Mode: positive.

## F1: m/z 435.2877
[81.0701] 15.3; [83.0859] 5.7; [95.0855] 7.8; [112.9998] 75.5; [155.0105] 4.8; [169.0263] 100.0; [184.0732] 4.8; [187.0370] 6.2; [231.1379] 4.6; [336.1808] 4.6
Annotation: Likely formula C22H43O6P ([M+H]+, ion C22H44O6P+). Estimated probability 0.96. It comes off at 492 s.
Peak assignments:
  m/z 231.1379 C15H19O2+
  m/z 187.0370 C4H12O6P+
  m/z 169.0263 C4H10O5P+
  m/z 155.0105 C3H8O5P+
  m/z 112.9998 CH6O4P+
  m/z 95.0855 C7H11+
  m/z 83.0859 C6H11+
  m/z 81.0701 C6H9+
Candidates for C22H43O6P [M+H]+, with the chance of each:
  0.15 CCCCCCCCC=CCCCCCCC=COCC(O)COP(=O)(O)OC (in silico)
  0.85 something else

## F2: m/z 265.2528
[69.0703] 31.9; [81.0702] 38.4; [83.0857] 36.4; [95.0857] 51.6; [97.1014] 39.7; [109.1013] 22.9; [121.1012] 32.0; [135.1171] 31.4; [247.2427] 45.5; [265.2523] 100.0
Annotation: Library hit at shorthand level: FA 18:1 | C18H34O2 | [M+H-H2O]+. Double-bond position and branching are not determined. It comes off at 499 s.
Peak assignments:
  m/z 265.2523 C18H33O+ precursor
  m/z 247.2427 C18H31+
  m/z 135.1171 C10H15+
  m/z 121.1012 C9H13+
  m/z 109.1013 C8H13+
  m/z 97.1014 C7H13+
  m/z 95.0857 C7H11+
  m/z 83.0857 C6H11+
  m/z 81.0702 C6H9+
  m/z 69.0703 C5H9+

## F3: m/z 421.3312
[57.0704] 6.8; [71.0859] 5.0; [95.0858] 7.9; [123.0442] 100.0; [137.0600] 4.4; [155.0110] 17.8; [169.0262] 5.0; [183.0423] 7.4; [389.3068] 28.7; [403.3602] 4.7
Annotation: Likely formula C26H44O4 ([M+H]+, ion C26H45O4+). Estimated probability 0.93. It comes off at 500 s.
Peak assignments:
  m/z 389.3068 C25H41O3+
  m/z 137.0600 C8H9O2+
  m/z 123.0442 C7H7O2+
  m/z 95.0858 C7H11+
  m/z 71.0859 C5H11+
  m/z 57.0704 C4H9+

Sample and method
Organism: Mus musculus
Instrument: Q Exactive
Preparation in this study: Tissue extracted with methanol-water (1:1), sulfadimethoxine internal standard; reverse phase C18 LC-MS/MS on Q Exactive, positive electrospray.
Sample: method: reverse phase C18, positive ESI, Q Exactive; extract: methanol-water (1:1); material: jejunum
Dataset: ABX 3D Mouse Plates 1-16
Tags: 3DMouse
Repository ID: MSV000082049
